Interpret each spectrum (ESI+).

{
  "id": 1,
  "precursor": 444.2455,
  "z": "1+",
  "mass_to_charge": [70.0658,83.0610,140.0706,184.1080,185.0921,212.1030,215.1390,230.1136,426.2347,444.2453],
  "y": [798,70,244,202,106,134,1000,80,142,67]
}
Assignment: Likely formula C19H33N5O7 ([M+H]+, ion C19H34N5O7+). Class: Carboxylic acids and derivatives. Estimated probability 0.99. CE 30.
Ranked candidates for C19H33N5O7 [M+H]+: CC(C)C(NC(=O)C1CCCN1C(=O)C(NC(=O)C(N)CCC(N)=O)C(C)O)C(=O)O (in silico): 18%; other: 82%
Fragment ions: m/z 70.0658 C4H8N+; m/z 83.0610 C4H7N2+; m/z 140.0706 C7H10NO2+; m/z 184.1080 C8H14N3O2+; m/z 185.0921 C8H13N2O3+; m/z 212.1030 C9H14N3O3+; m/z 215.1390 C10H19N2O3+; m/z 230.1136 C9H16N3O4+; m/z 426.2347 C19H32N5O6+ loss of H2O; m/z 444.2453 C19H34N5O7+ precursor

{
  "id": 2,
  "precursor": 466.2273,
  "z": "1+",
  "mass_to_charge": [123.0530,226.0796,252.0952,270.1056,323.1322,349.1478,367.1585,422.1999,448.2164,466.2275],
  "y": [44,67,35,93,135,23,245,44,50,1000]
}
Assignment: Likely formula C19H33N5O7 ([M+Na]+, ion C19H33N5NaO7+). Estimated probability 0.98. CE 30.
Ranked candidates for C19H33N5O7 [M+Na]+: CC(C)C(NC(=O)C1CCCN1C(=O)C(NC(=O)C(N)CCC(N)=O)C(C)O)C(=O)O (in silico): 16%; other: 84%
Fragment ions: m/z 123.0530 C4H8N2NaO+; m/z 226.0796 C7H13N3NaO4+; m/z 252.0952 C9H15N3NaO4+; m/z 323.1322 C12H20N4NaO5+; m/z 349.1478 C14H22N4NaO5+; m/z 367.1585 C14H24N4NaO6+ loss of C5H9NO; m/z 448.2164 C19H31N5NaO6+ loss of H2O; m/z 466.2275 C19H33N5NaO7+ precursor

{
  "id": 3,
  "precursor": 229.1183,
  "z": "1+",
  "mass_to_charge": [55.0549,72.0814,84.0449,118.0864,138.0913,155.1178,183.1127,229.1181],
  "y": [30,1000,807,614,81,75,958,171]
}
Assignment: Composition C10H17N2O4+; not identified further. Class: Carboxylic acids and derivatives. Estimated probability 1.00. CE 30.
Fragment ions: m/z 72.0814 C4H10N+; m/z 84.0449 C4H6NO+; m/z 118.0864 C5H12NO2+; m/z 138.0913 C8H12NO+ loss of C2H5NO3; m/z 155.1178 C8H15N2O+ loss of C2H2O3; m/z 183.1127 C9H15N2O2+ loss of CH2O2; m/z 229.1181 C10H17N2O4+ precursor

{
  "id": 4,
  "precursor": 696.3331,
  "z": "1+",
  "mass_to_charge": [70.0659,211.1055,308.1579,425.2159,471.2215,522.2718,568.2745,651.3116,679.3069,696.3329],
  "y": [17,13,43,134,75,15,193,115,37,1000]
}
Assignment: Likely formula C32H47N7O9 ([M+Na]+, ion C32H47N7NaO9+). Estimated probability 1.00. CE 30.
Ranked candidates for C32H47N7O9 [M+Na]+: CC(N)C(=O)NC(C(=O)N1CCCC1C(=O)NC(Cc1ccc(O)cc1)C(=O)N1CCCC1C(=O)NC(CCC(N)=O)C(=O)O)C(C)C: 43%; CC(=O)NCCCCC(N)C(=O)N1CCCC1C(=O)NC(Cc1ccc(O)cc1)C(=O)N1CCCC1C(=O)NC(CCC(N)=O)C(=O)O (in silico): 5%; other: 52%
Fragment ions: m/z 70.0659 C4H8N+; m/z 211.1055 C8H16N2NaO3+; m/z 308.1579 C13H23N3NaO4+; m/z 651.3116 C31H44N6NaO8+ loss of CH3NO; m/z 679.3069 C32H44N6NaO9+ loss of NH3; m/z 696.3329 C32H47N7NaO9+ precursor

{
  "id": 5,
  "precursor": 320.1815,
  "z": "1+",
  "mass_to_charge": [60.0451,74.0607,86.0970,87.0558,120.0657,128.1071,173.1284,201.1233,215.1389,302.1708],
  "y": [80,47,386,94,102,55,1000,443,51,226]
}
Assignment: Composition C13H26N3O6+; not identified further. Class: Polypeptides. Estimated probability 1.00. CE 30.
Fragment ions: m/z 60.0451 C2H6NO+; m/z 74.0607 C3H8NO+; m/z 86.0970 C5H12N+; m/z 87.0558 C3H7N2O+; m/z 120.0657 C4H10NO3+; m/z 128.1071 C7H14NO+; m/z 173.1284 C8H17N2O2+; m/z 201.1233 C9H17N2O3+; m/z 215.1389 C10H19N2O3+; m/z 302.1708 C13H24N3O5+ loss of H2O

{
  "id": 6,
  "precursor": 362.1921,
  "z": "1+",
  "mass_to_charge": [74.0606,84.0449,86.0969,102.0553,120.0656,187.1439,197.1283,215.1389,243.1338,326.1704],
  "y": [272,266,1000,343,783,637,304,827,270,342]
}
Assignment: Likely formula C15H27N3O7 ([M+H]+, ion C15H28N3O7+). Class: Polypeptides. Estimated probability 0.96. CE 30.
Ranked candidates for C15H27N3O7 [M+H]+: Leu-Thr-Glu, CC(C)CC(N)C(=O)NC(C(=O)NC(CCC(=O)O)C(=O)O)C(C)O: 12%; Ile-Thr-Glu, CCC(C)C(N)C(=O)NC(C(=O)NC(CCC(=O)O)C(=O)O)C(C)O: 9%; other: 79%
Fragment ions: m/z 74.0606 C3H8NO+; m/z 84.0449 C4H6NO+; m/z 86.0969 C5H12N+; m/z 102.0553 C4H8NO2+; m/z 120.0656 C4H10NO3+; m/z 187.1439 C9H19N2O2+; m/z 197.1283 C10H17N2O2+; m/z 215.1389 C10H19N2O3+; m/z 243.1338 C11H19N2O4+; m/z 326.1704 C15H24N3O5+ loss of 2 H2O

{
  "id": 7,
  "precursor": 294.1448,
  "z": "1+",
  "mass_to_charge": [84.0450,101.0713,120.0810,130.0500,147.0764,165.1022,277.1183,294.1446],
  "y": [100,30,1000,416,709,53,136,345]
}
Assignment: Phe-Gln, C14H19N3O4, [M+H]+, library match (level 2). SMILES NC(=O)CCC(NC(=O)C(N)Cc1ccccc1)C(=O)O A positional isomer or stereoisomer could give the same spectrum. Class: Organic acids and derivatives > Carboxylic acids and derivatives. CE 30.
Fragment ions: m/z 84.0450 C4H6NO+; m/z 101.0713 C4H9N2O+; m/z 120.0810 C8H10N+ phenylalanine immonium; m/z 130.0500 C5H8NO3+ (*C(CCC(N)=O)C(=O)O); m/z 147.0764 C5H11N2O3+ (*NC(CCC(N)=O)C(=O)O); m/z 165.1022 C9H13N2O+ (*NC(=O)C(N)Cc1ccccc1); m/z 277.1183 C14H17N2O4+ loss of NH3; m/z 294.1446 C14H20N3O4+ precursor

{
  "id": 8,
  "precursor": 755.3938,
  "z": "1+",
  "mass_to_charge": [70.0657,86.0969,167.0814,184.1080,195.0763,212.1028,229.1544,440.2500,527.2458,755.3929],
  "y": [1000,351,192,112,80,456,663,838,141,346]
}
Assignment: Likely formula C33H54N8O12 ([M+H]+, ion C33H55N8O12+). Estimated probability 0.93. CE 30.
Fragment ions: m/z 70.0657 C4H8N+; m/z 86.0969 C5H12N+; m/z 167.0814 C8H11N2O2+; m/z 184.1080 C8H14N3O2+; m/z 195.0763 C9H11N2O3+; m/z 212.1028 C9H14N3O3+; m/z 229.1544 C11H21N2O3+; m/z 527.2458 C22H35N6O9+; m/z 755.3929 C33H55N8O12+ precursor

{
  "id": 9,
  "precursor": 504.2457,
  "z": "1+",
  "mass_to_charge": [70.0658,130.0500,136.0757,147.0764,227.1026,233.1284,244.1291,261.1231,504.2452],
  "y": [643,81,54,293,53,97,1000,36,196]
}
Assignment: Composition C24H34N5O7+; not identified further. Class: Polypeptides. Estimated probability 1.00. CE 30.
Fragment ions: m/z 70.0658 C4H8N+; m/z 130.0500 C5H8NO3+; m/z 136.0757 C8H10NO+; m/z 147.0764 C5H11N2O3+; m/z 227.1026 C10H15N2O4+; m/z 233.1284 C13H17N2O2+; m/z 244.1291 C10H18N3O4+; m/z 504.2452 C24H34N5O7+ precursor

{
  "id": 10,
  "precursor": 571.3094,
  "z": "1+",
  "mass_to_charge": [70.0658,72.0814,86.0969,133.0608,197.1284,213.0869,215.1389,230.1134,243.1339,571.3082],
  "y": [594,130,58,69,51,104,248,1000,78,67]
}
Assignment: Likely formula C25H42N6O9 ([M+H]+, ion C25H43N6O9+). Another ion of the same compound would help confirm this. Estimated probability 0.91. CE 30.
Fragment ions: m/z 70.0658 C4H8N+; m/z 72.0814 C4H10N+; m/z 86.0969 C5H12N+; m/z 133.0608 C4H9N2O3+; m/z 197.1284 C10H17N2O2+; m/z 213.0869 C9H13N2O4+; m/z 215.1389 C10H19N2O3+; m/z 230.1134 C9H16N3O4+; m/z 243.1339 C11H19N2O4+; m/z 571.3082 C25H43N6O9+ precursor

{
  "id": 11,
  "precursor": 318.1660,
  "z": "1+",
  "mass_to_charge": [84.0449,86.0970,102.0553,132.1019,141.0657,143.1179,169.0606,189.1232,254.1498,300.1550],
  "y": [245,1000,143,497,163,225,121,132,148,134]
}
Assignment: Likely formula C13H23N3O6 ([M+H]+, ion C13H24N3O6+). Class: Carboxylic acids and derivatives. Estimated probability 0.99. CE 30.
Ranked candidates for C13H23N3O6 [M+H]+: Glu-Gly-Leu, CC(C)CC(NC(=O)CNC(=O)C(N)CCC(=O)O)C(=O)O: 16%; Glu-Gly-Ile, CCC(C)C(NC(=O)CNC(=O)C(N)CCC(=O)O)C(=O)O: 8%; other: 76%
Fragment ions: m/z 84.0449 C4H6NO+; m/z 86.0970 C5H12N+; m/z 102.0553 C4H8NO2+; m/z 132.1019 C6H14NO2+; m/z 141.0657 C6H9N2O2+; m/z 143.1179 C7H15N2O+; m/z 169.0606 C7H9N2O3+; m/z 189.1232 C8H17N2O3+; m/z 254.1498 C12H20N3O3+ loss of CH2O2 + H2O; m/z 300.1550 C13H22N3O5+ loss of H2O

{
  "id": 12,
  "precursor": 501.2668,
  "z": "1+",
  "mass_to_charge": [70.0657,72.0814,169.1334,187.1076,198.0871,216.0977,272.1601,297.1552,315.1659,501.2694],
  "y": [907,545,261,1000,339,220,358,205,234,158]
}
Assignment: Likely formula C21H36N6O8 ([M+H]+, ion C21H37N6O8+). Class: Polypeptides. Estimated probability 0.95. CE 30.
Fragment ions: m/z 70.0657 C4H8N+; m/z 72.0814 C4H10N+; m/z 169.1334 C9H17N2O+; m/z 187.1076 C8H15N2O3+; m/z 198.0871 C8H12N3O3+; m/z 216.0977 C8H14N3O4+; m/z 272.1601 C12H22N3O4+; m/z 315.1659 C13H23N4O5+; m/z 501.2694 C21H37N6O8+ precursor

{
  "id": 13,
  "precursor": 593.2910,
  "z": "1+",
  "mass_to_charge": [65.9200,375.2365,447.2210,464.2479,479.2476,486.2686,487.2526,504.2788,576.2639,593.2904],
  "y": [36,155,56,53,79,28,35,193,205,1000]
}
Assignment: Likely formula C25H42N6O9 ([M+Na]+, ion C25H42N6NaO9+). Estimated probability 0.97. CE 30.
Fragment ions: m/z 464.2479 C20H35N5NaO6+; m/z 504.2788 C23H39N5NaO6+ loss of C2H3NO3; m/z 576.2639 C25H39N5NaO9+ loss of NH3; m/z 593.2904 C25H42N6NaO9+ precursor

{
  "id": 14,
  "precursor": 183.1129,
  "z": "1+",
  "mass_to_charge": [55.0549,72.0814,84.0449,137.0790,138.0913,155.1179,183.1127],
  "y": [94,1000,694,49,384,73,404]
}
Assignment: Composition C9H15N2O2+; not identified further. Class: Carboxylic acids and derivatives. May be an in-source fragment. Estimated probability 0.99. CE 30.
Fragment ions: m/z 55.0549 C4H7+; m/z 72.0814 C4H10N+; m/z 84.0449 C4H6NO+ loss of C5H9NO; m/z 138.0913 C8H12NO+ loss of CH3NO; m/z 155.1179 C8H15N2O+ loss of CO; m/z 183.1127 C9H15N2O2+ precursor

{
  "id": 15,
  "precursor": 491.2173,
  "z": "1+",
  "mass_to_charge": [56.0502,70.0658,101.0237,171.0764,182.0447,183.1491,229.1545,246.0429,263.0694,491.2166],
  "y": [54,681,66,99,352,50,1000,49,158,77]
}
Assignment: Composition C20H35N4O8S+; not identified further. Class: Polypeptides. Estimated probability 1.00. CE 30.
Fragment ions: m/z 56.0502 C3H6N+; m/z 70.0658 C4H8N+; m/z 101.0237 C4H5O3+; m/z 171.0764 C7H11N2O3+; m/z 182.0447 C8H8NO4+; m/z 183.1491 C10H19N2O+; m/z 229.1545 C11H21N2O3+; m/z 246.0429 C9H12NO5S+; m/z 263.0694 C9H15N2O5S+; m/z 491.2166 C20H35N4O8S+ precursor

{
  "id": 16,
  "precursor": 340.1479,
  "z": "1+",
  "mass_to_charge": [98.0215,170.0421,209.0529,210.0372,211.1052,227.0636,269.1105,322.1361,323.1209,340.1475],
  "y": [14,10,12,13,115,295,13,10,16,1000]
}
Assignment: Likely formula C13H23N3O6 ([M+Na]+, ion C13H23N3NaO6+). Class: Carboxylic acids and derivatives. Estimated probability 0.98. CE 30.
Fragment ions: m/z 98.0215 C2H5NNaO2+; m/z 210.0372 C7H9NNaO5+; m/z 211.1052 C8H16N2NaO3+; m/z 227.0636 C7H12N2NaO5+; m/z 269.1105 C10H18N2NaO5+ loss of C3H5NO; m/z 323.1209 C13H20N2NaO6+ loss of NH3; m/z 340.1475 C13H23N3NaO6+ precursor

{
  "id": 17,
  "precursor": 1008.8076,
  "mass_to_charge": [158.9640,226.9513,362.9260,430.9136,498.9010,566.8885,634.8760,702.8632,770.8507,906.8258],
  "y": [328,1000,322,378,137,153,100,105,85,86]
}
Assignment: Unknown. CE 30.

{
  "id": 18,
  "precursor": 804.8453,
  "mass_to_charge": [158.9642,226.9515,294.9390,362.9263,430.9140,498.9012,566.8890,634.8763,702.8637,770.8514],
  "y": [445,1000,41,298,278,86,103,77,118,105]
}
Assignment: Not annotated. CE 30.

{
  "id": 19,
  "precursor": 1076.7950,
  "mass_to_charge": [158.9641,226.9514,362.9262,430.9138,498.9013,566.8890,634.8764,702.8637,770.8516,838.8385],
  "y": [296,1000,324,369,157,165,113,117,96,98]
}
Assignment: Not annotated. CE 30.

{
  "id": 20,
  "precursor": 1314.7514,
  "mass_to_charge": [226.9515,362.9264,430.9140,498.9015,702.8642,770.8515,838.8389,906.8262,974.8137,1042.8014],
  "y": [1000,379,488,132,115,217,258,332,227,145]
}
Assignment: No annotation. CE 30.

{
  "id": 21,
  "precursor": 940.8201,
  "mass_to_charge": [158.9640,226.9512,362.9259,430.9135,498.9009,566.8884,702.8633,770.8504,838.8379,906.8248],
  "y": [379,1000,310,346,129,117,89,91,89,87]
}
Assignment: Not annotated. CE 30.

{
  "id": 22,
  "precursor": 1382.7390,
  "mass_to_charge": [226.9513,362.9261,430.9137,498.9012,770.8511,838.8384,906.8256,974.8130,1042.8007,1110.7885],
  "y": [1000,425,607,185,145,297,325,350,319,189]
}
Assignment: Unknown. CE 30.

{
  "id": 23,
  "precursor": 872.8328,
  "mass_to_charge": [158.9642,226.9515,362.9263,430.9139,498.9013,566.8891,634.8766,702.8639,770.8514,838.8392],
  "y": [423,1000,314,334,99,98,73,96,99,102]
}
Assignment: No confident match or formula. CE 30.

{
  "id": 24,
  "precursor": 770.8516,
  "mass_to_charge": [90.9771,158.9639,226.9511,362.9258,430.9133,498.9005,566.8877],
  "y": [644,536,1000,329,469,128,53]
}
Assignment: Not annotated. CE 30.

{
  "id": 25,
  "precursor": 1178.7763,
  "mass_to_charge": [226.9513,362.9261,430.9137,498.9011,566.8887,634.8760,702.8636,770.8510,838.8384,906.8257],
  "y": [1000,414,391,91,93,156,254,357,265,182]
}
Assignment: Not annotated. CE 30.

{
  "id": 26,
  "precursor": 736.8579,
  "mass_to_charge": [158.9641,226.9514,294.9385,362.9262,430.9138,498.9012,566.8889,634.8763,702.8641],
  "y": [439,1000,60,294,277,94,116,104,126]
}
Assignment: Not annotated. CE 30.

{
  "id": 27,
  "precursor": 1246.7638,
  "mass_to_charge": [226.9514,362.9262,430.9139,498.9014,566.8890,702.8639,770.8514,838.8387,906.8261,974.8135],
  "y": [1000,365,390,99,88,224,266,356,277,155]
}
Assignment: Unknown. CE 30.

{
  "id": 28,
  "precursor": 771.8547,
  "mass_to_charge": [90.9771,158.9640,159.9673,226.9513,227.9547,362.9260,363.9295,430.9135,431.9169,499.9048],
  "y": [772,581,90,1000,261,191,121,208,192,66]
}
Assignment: No annotation. CE 30.

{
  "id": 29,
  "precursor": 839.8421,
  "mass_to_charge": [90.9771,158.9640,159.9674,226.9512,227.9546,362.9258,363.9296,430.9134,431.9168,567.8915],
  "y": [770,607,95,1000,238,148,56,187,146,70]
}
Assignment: No annotation. CE 30.

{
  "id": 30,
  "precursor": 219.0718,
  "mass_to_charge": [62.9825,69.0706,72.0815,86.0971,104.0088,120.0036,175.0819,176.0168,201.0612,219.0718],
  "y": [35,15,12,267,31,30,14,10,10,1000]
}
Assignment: No annotation. CE 30.

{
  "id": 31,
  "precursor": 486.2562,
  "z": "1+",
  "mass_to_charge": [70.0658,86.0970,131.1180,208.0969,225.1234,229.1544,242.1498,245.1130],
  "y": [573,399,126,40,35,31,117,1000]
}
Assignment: Composition C21H36N5O8+; not identified further. Estimated probability 1.00. CE 30.
Fragment ions: m/z 70.0658 C4H8N+; m/z 86.0970 C5H12N+; m/z 131.1180 C6H15N2O+; m/z 208.0969 C11H14NO3+; m/z 242.1498 C11H20N3O3+; m/z 245.1130 C10H17N2O5+

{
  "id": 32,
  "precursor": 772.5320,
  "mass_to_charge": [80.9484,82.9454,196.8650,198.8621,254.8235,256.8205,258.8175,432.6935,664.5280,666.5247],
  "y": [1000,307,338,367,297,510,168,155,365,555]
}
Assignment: Unknown. CE 30.

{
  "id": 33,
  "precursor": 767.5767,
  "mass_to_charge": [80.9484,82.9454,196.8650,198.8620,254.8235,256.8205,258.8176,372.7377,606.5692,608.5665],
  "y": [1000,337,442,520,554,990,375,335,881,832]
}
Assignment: No confident match or formula. CE 30.

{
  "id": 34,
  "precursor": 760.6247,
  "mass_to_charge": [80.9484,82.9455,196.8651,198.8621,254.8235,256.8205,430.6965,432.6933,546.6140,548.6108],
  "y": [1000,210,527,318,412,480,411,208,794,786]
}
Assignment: No confident match or formula. CE 30.

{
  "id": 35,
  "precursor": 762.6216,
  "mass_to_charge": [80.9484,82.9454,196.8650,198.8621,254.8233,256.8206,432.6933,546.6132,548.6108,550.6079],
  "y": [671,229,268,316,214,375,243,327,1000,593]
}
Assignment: Unassigned. CE 30.

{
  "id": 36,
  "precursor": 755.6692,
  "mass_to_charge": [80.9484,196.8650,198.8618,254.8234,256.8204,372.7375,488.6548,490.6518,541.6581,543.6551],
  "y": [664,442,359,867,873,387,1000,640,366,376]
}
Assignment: Unknown. CE 30.

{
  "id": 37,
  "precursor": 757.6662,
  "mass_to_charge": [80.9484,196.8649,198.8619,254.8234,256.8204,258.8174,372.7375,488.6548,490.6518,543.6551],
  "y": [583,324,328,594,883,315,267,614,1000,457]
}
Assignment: No annotation. CE 30.

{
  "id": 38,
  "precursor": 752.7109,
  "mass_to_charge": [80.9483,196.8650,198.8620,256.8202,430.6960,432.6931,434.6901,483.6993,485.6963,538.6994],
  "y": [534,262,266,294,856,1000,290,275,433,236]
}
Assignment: No annotation. CE 30.
